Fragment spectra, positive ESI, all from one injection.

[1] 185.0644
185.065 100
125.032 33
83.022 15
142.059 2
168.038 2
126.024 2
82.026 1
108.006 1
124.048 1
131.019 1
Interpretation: Ion C4H10N4NaO3+, likely [M+Na]+ of C4H10N4O3; structure open. Observed at 0.3 min.
Chance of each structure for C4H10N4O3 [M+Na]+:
  [1-(carbamoylamino)-2-hydroxyethyl]urea, NC(=O)NC(CO)NC(N)=O 0.18
  CC(O)(NC(N)=O)NC(N)=O (in silico) 0.04
  something else 0.78
Assigned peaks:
  125.032: C3H6N2NaO2+ (CH4N2O lost)
  142.059: C3H9N3NaO2+ (HNCO lost)
  168.038: C4H7N3NaO3+ (NH3 lost)
  185.065: C4H10N4NaO3+ precursor

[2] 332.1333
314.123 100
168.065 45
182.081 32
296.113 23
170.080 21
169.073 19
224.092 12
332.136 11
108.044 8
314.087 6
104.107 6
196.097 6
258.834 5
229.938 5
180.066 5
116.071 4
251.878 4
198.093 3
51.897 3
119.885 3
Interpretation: Ion C14H22NO8+, likely [M+H]+ of C14H21NO8; structure open. Observed at 0.5 min.
Assigned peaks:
  104.107: C5H14NO+
  108.044: C6H6NO+
  116.071: C5H10NO2+
  168.065: C8H10NO3+
  169.073: C8H11NO3+•
  170.080: C8H12NO3+
  180.066: C9H10NO3+
  182.081: C9H12NO3+
  196.097: C10H14NO3+
  224.092: C11H14NO4+
  296.113: C14H18NO6+ (2 H2O lost)
  314.123: C14H20NO7+ (H2O lost)
  332.136: C14H22NO8+ precursor

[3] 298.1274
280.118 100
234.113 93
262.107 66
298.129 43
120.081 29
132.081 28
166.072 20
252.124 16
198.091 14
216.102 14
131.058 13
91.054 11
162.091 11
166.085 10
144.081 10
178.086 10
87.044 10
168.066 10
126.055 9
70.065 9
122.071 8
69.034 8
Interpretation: Level 3: related to the [M+H]+ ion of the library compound, O=CC(NC(Cc1ccccc1)C(=O)O)C(O)C(O)C(O)CO, with -CH2O (-30.0106 Da). Formula C14H19NO6, [M+H]+. Treat the relationship as a lead only. Observed at 0.5 min.
Assigned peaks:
  69.034: C4H5O+
  87.044: C4H7O2+
  91.054: C7H7+
  120.081: C8H10N+
  132.081: C9H10N+
  144.081: C10H10N+
  162.091: C10H12NO+
  178.086: C10H12NO2+
  198.091: C13H12NO+
  216.102: C13H14NO2+ (CH6O4 lost)
  234.113: C13H16NO3+ (CH2O2 + H2O lost)
  262.107: C14H16NO4+ (2 H2O lost)
  280.118: C14H18NO5+ (H2O lost)
  298.129: C14H20NO6+ precursor

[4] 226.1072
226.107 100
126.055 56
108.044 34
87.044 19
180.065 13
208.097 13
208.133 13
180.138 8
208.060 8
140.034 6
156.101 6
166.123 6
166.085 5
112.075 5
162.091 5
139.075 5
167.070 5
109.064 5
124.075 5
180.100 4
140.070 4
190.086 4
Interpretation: Ion C11H16NO4+, likely [M+H]+ of C11H15NO4; structure open. Observed at 0.5 min.
Assigned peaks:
  87.044: C4H7O2+
  108.044: C6H6NO+
  109.064: C7H9O+
  112.075: C6H10NO+
  124.075: C7H10NO+
  126.055: C6H8NO2+
  139.075: C8H11O2+ (C3H5NO2 lost)
  140.034: C6H6NO3+ (C5H10O lost)
  140.070: C7H10NO2+ (C4H6O2 lost)
  156.101: C8H14NO2+ (C3H2O2 lost)
  162.091: C10H12NO+ (CH2O2 + H2O lost)
  166.085: C9H12NO2+ (C2H4O2 lost)
  167.070: C9H11O3+ (C2H5NO lost)
  180.065: C9H10NO3+ (C2H6O lost)
  190.086: C11H12NO2+ (2 H2O lost)
  208.097: C11H14NO3+ (H2O lost)
  226.107: C11H16NO4+ precursor

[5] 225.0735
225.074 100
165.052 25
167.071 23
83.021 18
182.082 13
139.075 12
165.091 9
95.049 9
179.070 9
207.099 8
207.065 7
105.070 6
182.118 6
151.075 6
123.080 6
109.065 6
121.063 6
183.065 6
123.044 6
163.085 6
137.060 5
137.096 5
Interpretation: The ion is C9H14NaO5+. Another ion of the same compound would help confirm this. Observed at 0.5 min.
Assigned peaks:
  95.049: C6H7O+
  105.070: C8H9+
  109.065: C7H9O+
  121.063: C6H10NaO+
  123.044: C7H7O2+
  123.080: C8H11O+
  137.060: C8H9O2+ (CH5NaO3 lost)
  139.075: C8H11O2+ (CH3NaO3 lost)
  151.075: C9H11O2+ (H3NaO3 lost)
  165.052: C7H10NaO3+ (C2H4O2 lost)
  167.071: C9H11O3+ (H3NaO2 lost)
  183.065: C9H11O4+ (H3NaO lost)
  225.074: C9H14NaO5+ precursor

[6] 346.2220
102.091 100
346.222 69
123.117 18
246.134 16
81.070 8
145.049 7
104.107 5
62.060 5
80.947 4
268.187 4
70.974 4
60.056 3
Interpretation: The ion is C17H32NO6+. Observed at 0.6 min.
Assigned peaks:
  62.060: C2H8NO+
  81.070: C6H9+
  102.091: C5H12NO+
  104.107: C5H14NO+
  123.117: C9H15+
  145.049: C6H9O4+
  246.134: C11H20NO5+
  346.222: C17H32NO6+ precursor

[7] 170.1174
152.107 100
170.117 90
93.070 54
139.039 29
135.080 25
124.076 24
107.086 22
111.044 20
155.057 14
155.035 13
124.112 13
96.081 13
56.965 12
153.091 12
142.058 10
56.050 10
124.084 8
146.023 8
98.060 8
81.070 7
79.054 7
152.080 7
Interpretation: Ion C9H16NO2+, likely [M+H]+ of C9H15NO2; structure open. Observed at 1.0 min.
Chance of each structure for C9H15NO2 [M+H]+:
  1-(aminomethyl)-5-methyl-8-oxabicyclo[3.2.1]octan-3-one, CC12CCC(CN)(CC(=O)C1)O2 0.08
  NCC1(CC(=O)O)CC=CCC1 (in silico) 0.06
  something else 0.86
Assigned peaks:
  56.050: C3H6N+
  79.054: C6H7+ (C3H9NO2 lost)
  81.070: C6H9+ (C3H7NO2 lost)
  93.070: C7H9+ (C2H7NO2 lost)
  96.081: C6H10N+ (C3H6O2 lost)
  98.060: C5H8NO+ (C4H8O lost)
  107.086: C8H11+ (CH5NO2 lost)
  111.044: C6H7O2+ (C3H9N lost)
  124.076: C7H10NO+ (C2H6O lost)
  124.112: C8H14N+ (CH2O2 lost)
  135.080: C9H11O+ (H2O + NH3 lost)
  152.107: C9H14NO+ (H2O lost)
  153.091: C9H13O2+ (NH3 lost)
  170.117: C9H16NO2+ precursor

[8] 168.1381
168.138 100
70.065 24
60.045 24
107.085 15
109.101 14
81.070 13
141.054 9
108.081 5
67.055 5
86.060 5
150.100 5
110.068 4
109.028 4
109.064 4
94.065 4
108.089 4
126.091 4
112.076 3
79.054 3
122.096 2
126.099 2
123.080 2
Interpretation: The ion is C10H18NO+. Observed at 1.1 min.
Assigned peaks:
  60.045: C2H6NO+
  67.055: C5H7+
  70.065: C4H8N+ (C6H10O lost)
  79.054: C6H7+ (C4H11NO lost)
  81.070: C6H9+ (C4H9NO lost)
  86.060: C4H8NO+ (C6H10 lost)
  94.065: C6H8N+ (C4H10O lost)
  107.085: C8H11+ (C2H7NO lost)
  108.081: C7H10N+ (C3H8O lost)
  109.064: C7H9O+ (C3H9N lost)
  109.101: C8H13+ (C2H5NO lost)
  112.076: C6H10NO+ (C4H8 lost)
  122.096: C8H12N+ (C2H6O lost)
  123.080: C8H11O+ (C2H7N lost)
  126.091: C7H12NO+ (C3H6 lost)
  168.138: C10H18NO+ precursor

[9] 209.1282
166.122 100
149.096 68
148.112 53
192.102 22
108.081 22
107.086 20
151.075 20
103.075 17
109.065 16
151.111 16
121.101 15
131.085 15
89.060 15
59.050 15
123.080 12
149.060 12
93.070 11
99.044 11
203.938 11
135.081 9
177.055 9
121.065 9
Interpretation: Tentative composition C11H17N2O2+. Observed at 1.1 min.
Assigned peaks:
  59.050: C3H7O+
  93.070: C7H9+
  99.044: C5H7O2+
  103.075: C5H11O2+
  107.086: C8H11+
  108.081: C7H10N+
  109.065: C7H9O+
  121.065: C8H9O+ (C3H8N2O lost)
  121.101: C9H13+ (C2H4N2O2 lost)
  123.080: C8H11O+ (C3H6N2O lost)
  131.085: C10H11+ (CH6N2O2 lost)
  135.081: C9H11O+ (C2H6N2O lost)
  148.112: C10H14N+ (CH3NO2 lost)
  149.060: C9H9O2+ (C2H8N2 lost)
  149.096: C10H13O+ (CH4N2O lost)
  151.075: C9H11O2+ (C2H6N2 lost)
  151.111: C10H15O+ (CH2N2O lost)
  166.122: C10H16NO+ (HNCO lost)
  192.102: C11H14NO2+ (NH3 lost)

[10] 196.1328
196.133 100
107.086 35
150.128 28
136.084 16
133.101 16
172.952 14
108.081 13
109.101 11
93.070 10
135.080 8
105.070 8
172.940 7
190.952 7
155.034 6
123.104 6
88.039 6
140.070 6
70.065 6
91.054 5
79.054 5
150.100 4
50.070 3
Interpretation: The ion is C11H18NO2+. Observed at 1.5 min.
Assigned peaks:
  70.065: C4H8N+
  79.054: C6H7+
  88.039: C3H6NO2+
  91.054: C7H7+
  93.070: C7H9+
  105.070: C8H9+ (C3H9NO2 lost)
  107.086: C8H11+ (C3H7NO2 lost)
  108.081: C7H10N+ (C4H8O2 lost)
  109.101: C8H13+ (C3H5NO2 lost)
  133.101: C10H13+ (CH5NO2 lost)
  135.080: C9H11O+ (C2H7NO lost)
  140.070: C7H10NO2+ (C4H8 lost)
  150.128: C10H16N+ (CH2O2 lost)
  196.133: C11H18NO2+ precursor

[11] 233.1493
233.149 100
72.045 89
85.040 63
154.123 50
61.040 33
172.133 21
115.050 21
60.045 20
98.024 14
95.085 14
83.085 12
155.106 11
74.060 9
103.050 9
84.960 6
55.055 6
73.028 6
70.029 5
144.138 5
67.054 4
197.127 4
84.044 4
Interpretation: The ion is C10H21N2O4+. Observed at 1.7 min.
Assigned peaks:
  55.055: C4H7+
  60.045: C2H6NO+
  67.054: C5H7+
  70.029: C3H4NO+
  72.045: C3H6NO+
  73.028: C3H5O2+
  74.060: C3H8NO+
  83.085: C6H11+
  84.044: C4H6NO+
  85.040: C3H5N2O+
  95.085: C7H11+
  98.024: C4H4NO2+
  103.050: C3H7N2O2+
  115.050: C4H7N2O2+
  144.138: C8H18NO+ (C2H3NO3 lost)
  154.123: C9H16NO+ (CH5NO3 lost)
  155.106: C9H15O2+ (CH6N2O2 lost)
  172.133: C9H18NO2+ (CH3NO2 lost)
  233.149: C10H21N2O4+ precursor

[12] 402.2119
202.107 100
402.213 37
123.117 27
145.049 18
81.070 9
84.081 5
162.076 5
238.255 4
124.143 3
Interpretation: The ion is C19H32NO8+. Likely class: Carboxylic acids and derivatives. Observed at 1.9 min.
Assigned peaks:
  81.070: C6H9+
  84.081: C5H10N+
  123.117: C9H15+
  145.049: C6H9O4+
  162.076: C6H12NO4+
  202.107: C9H16NO4+
  402.213: C19H32NO8+ precursor

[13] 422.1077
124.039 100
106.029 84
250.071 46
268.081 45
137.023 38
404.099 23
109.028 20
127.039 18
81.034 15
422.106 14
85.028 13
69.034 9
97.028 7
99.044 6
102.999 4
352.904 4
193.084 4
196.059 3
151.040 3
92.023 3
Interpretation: The ion is C19H20NO10+. Observed at 2.4 min.
Assigned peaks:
  69.034: C4H5O+
  81.034: C5H5O+
  85.028: C4H5O2+
  97.028: C5H5O2+
  99.044: C5H7O2+
  106.029: C6H4NO+
  109.028: C6H5O2+
  124.039: C6H6NO2+
  127.039: C6H7O3+
  137.023: C7H5O3+
  250.071: C12H12NO5+
  268.081: C12H14NO6+
  404.099: C19H18NO9+ (H2O lost)
  422.106: C19H20NO10+ precursor

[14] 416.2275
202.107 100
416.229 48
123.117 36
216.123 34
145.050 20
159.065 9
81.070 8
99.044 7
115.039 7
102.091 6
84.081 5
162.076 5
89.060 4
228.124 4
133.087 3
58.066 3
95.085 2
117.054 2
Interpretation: Ion C20H34NO8+, likely [M+H]+ of C20H33NO8; structure open. Observed at 2.5 min.
Assigned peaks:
  81.070: C6H9+
  84.081: C5H10N+
  89.060: C4H9O2+
  99.044: C5H7O2+
  102.091: C5H12NO+
  115.039: C5H7O3+
  123.117: C9H15+
  145.050: C6H9O4+
  159.065: C7H11O4+
  162.076: C6H12NO4+
  202.107: C9H16NO4+
  216.123: C10H18NO4+
  416.229: C20H34NO8+ precursor

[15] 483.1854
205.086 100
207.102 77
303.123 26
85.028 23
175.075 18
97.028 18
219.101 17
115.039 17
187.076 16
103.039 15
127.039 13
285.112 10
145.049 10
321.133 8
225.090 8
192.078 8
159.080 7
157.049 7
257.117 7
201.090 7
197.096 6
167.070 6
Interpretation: Tentative composition C23H31O11+. Another ion of the same compound would help confirm this. Observed at 2.6 min.
Assigned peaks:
  85.028: C4H5O2+
  97.028: C5H5O2+
  103.039: C4H7O3+
  115.039: C5H7O3+
  127.039: C6H7O3+
  145.049: C6H9O4+
  157.049: C7H9O4+
  159.080: C11H11O+
  167.070: C9H11O3+
  175.075: C11H11O2+
  187.076: C12H11O2+
  197.096: C14H13O+
  201.090: C13H13O2+
  205.086: C12H13O3+
  207.102: C12H15O3+
  219.101: C13H15O3+
  225.090: C15H13O2+
  257.117: C16H17O3+
  285.112: C17H17O4+
  303.123: C17H19O5+
  321.133: C17H21O6+

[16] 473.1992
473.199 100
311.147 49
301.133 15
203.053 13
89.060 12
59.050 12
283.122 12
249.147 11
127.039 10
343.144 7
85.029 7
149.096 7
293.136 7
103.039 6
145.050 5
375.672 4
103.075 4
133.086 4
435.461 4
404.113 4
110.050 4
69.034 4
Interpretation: Ion C20H34NaO11+, likely [M+Na]+ of C20H34O11; structure open. Observed at 2.8 min.
Assigned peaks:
  59.050: C3H7O+
  69.034: C4H5O+
  85.029: C4H5O2+
  89.060: C4H9O2+
  103.039: C4H7O3+
  103.075: C5H11O2+
  127.039: C6H7O3+
  133.086: C6H13O3+
  145.050: C6H9O4+
  149.096: C10H13O+
  203.053: C6H12NaO6+
  249.147: C13H22NaO3+
  293.136: C14H22NaO5+
  311.147: C14H24NaO6+
  473.199: C20H34NaO11+ precursor

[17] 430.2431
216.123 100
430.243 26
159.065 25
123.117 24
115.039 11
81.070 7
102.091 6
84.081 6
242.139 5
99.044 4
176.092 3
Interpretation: The ion is C21H36NO8+. Likely class: Carboxylic acids and derivatives. Observed at 2.9 min.
Assigned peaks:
  81.070: C6H9+
  84.081: C5H10N+
  99.044: C5H7O2+
  102.091: C5H12NO+
  115.039: C5H7O3+
  123.117: C9H15+
  159.065: C7H11O4+
  216.123: C10H18NO4+
  242.139: C12H20NO4+
  430.243: C21H36NO8+ precursor

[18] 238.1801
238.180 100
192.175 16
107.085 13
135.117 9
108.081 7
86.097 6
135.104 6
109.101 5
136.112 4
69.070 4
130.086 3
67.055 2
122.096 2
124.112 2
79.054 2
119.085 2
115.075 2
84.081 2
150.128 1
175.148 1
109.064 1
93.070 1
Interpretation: Ion C14H24NO2+, likely [M+H]+ of C14H23NO2; structure open. Likely class: Carboxylic acids and derivatives. Observed at 3.0 min.
Assigned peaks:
  67.055: C5H7+
  69.070: C5H9+
  79.054: C6H7+
  84.081: C5H10N+
  86.097: C5H12N+
  93.070: C7H9+
  107.085: C8H11+
  108.081: C7H10N+
  109.064: C7H9O+
  109.101: C8H13+
  115.075: C6H11O2+
  119.085: C9H11+
  122.096: C8H12N+
  124.112: C8H14N+
  130.086: C6H12NO2+
  135.104: C9H13N+•
  135.117: C10H15+
  136.112: C9H14N+
  150.128: C10H16N+ (C4H8O2 lost)
  175.148: C13H19+ (CH5NO2 lost)
  192.175: C13H22N+ (CH2O2 lost)
  238.180: C14H24NO2+ precursor

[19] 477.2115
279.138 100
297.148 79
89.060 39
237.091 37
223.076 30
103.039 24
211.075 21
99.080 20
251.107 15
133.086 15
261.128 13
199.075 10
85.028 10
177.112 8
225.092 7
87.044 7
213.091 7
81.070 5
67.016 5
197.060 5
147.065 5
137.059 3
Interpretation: Ion C25H33O9+, likely [M+H]+ of C25H32O9; structure open. Observed at 3.1 min.
Assigned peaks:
  81.070: C6H9+
  85.028: C4H5O2+
  87.044: C4H7O2+
  89.060: C4H9O2+
  99.080: C6H11O+
  103.039: C4H7O3+
  133.086: C6H13O3+
  147.065: C6H11O4+
  177.112: C8H17O4+
  197.060: C13H9O2+
  199.075: C13H11O2+
  211.075: C14H11O2+
  213.091: C14H13O2+
  223.076: C15H11O2+
  225.092: C15H13O2+
  237.091: C16H13O2+
  251.107: C17H15O2+
  261.128: C19H17O+
  279.138: C19H19O2+
  297.148: C19H21O3+

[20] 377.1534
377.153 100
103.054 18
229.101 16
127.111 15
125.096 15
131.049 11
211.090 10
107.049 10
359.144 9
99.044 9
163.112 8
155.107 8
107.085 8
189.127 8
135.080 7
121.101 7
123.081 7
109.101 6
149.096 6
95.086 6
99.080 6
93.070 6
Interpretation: Precursor ion composition C27H21O2+; no structure assigned. Observed at 3.2 min.
Assigned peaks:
  93.070: C7H9+
  95.086: C7H11+
  99.044: C5H7O2+
  103.054: C8H7+
  107.049: C7H7O+
  107.085: C8H11+
  123.081: C8H11O+
  131.049: C9H7O+
  135.080: C9H11O+
  229.101: C18H13+
  359.144: C27H19O+ (H2O lost)
  377.153: C27H21O2+ precursor

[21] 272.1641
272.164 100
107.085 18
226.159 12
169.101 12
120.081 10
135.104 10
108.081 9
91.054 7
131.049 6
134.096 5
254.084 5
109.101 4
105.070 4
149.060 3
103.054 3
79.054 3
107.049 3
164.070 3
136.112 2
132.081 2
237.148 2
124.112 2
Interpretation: Ion C17H22NO2+, likely [M+H]+ of C17H21NO2; structure open. Likely class: Carboxylic acids and derivatives. Observed at 3.3 min.
Assigned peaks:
  79.054: C6H7+
  91.054: C7H7+
  103.054: C8H7+
  105.070: C8H9+
  107.049: C7H7O+
  107.085: C8H11+
  108.081: C7H10N+
  109.101: C8H13+
  120.081: C8H10N+
  124.112: C8H14N+
  131.049: C9H7O+
  132.081: C9H10N+
  134.096: C9H12N+
  135.104: C9H13N+•
  136.112: C9H14N+
  149.060: C9H9O2+
  164.070: C9H10NO2+
  169.101: C13H13+
  226.159: C16H20N+ (CH2O2 lost)
  272.164: C17H22NO2+ precursor

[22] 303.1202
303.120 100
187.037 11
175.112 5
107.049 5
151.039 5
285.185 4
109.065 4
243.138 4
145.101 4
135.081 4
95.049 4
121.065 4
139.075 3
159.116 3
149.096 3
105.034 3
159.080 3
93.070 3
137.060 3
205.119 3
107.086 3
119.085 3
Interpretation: Ion C15H20NaO5+, likely [M+Na]+ of C15H20O5; structure open. Observed at 3.5 min.
Chance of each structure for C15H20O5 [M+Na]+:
  Phaseic acid, CC(C=CC1(O)C2(C)COC1(C)CC(=O)C2)=CC(=O)O 0.17
  CC12CCC(C(=CC(CC(=O)O)C(=O)O)C1=O)C2(C)C 0.04
  something else 0.79
Assigned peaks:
  93.070: C7H9+
  95.049: C6H7O+
  105.034: C7H5O+
  107.049: C7H7O+
  107.086: C8H11+
  109.065: C7H9O+
  119.085: C9H11+
  121.065: C8H9O+
  135.081: C9H11O+
  137.060: C8H9O2+
  139.075: C8H11O2+
  145.101: C11H13+
  149.096: C10H13O+
  151.039: C8H7O3+
  159.080: C11H11O+
  159.116: C12H15+
  175.112: C12H15O+
  187.037: C9H8NaO3+
  205.119: C11H18NaO2+ (C4H2O3 lost)
  303.120: C15H20NaO5+ precursor

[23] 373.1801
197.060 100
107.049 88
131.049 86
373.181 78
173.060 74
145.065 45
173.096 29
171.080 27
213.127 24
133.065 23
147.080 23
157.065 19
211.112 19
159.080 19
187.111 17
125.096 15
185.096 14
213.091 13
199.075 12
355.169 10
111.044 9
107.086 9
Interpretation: The ion is best explained as C25H25O3+. Observed at 3.5 min.
Assigned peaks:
  107.049: C7H7O+
  107.086: C8H11+
  111.044: C6H7O2+
  125.096: C8H13O+
  131.049: C9H7O+
  133.065: C9H9O+
  145.065: C10H9O+
  147.080: C10H11O+
  157.065: C11H9O+
  159.080: C11H11O+
  171.080: C12H11O+
  173.060: C11H9O2+
  173.096: C12H13O+
  185.096: C13H13O+
  187.111: C13H15O+
  197.060: C13H9O2+
  199.075: C13H11O2+
  211.112: C15H15O+
  213.091: C14H13O2+
  213.127: C15H17O+
  355.169: C25H23O2+ (H2O lost)
  373.181: C25H25O3+ precursor

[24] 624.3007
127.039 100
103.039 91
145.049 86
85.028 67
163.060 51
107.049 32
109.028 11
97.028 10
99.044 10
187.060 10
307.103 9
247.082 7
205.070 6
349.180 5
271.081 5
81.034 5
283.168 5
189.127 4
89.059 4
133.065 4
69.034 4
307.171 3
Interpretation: Ion C31H46NO12+, likely [M+NH4]+ of C31H42O12; structure open. Likely class: Saccharolipids. Observed at 3.6 min.
Chance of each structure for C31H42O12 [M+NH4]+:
  CC(O)(CC(=O)O)CC(=O)OCC1OC(OC(CCCCc2ccc(O)cc2)CCc2ccc(O)cc2)C(O)C(O)C1O (in silico) 0.15
  something else 0.85
Assigned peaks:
  81.034: C5H5O+
  85.028: C4H5O2+
  89.059: C4H9O2+
  97.028: C5H5O2+
  99.044: C5H7O2+
  103.039: C4H7O3+
  107.049: C7H7O+
  109.028: C6H5O2+
  127.039: C6H7O3+
  145.049: C6H9O4+
  163.060: C6H11O5+
  187.060: C8H11O5+
  189.127: C13H17O+
  205.070: C8H13O6+
  247.082: C10H15O7+
  271.081: C12H15O7+
  283.168: C19H23O2+
  307.103: C12H19O9+

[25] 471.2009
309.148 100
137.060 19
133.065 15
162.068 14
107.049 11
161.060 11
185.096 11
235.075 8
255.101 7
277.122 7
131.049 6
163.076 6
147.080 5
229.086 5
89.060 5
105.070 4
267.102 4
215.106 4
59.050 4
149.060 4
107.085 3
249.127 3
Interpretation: Tentative composition C26H31O8+. Observed at 3.7 min.
Assigned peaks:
  89.060: C4H9O2+
  105.070: C8H9+
  107.049: C7H7O+
  131.049: C9H7O+
  133.065: C9H9O+
  137.060: C8H9O2+
  147.080: C10H11O+
  161.060: C10H9O2+
  162.068: C10H10O2+•
  163.076: C10H11O2+
  185.096: C13H13O+
  229.086: C14H13O3+
  235.075: C16H11O2+
  255.101: C16H15O3+
  267.102: C17H15O3+
  277.122: C19H17O2+
  309.148: C20H21O3+

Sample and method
Sample origin: Homo sapiens
Instrument: Q Exactive
Preparation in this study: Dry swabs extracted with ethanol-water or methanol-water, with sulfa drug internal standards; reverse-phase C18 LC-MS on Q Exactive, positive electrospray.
Extract: ethanol-water (1:1)
Time: day 17
Treatment: bacteriophage therapy with antibiotics
Method: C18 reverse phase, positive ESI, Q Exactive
Material: skin swab
Clinical group: Staphylococcus aureus device infection
Project: Bacteriophage
Keywords: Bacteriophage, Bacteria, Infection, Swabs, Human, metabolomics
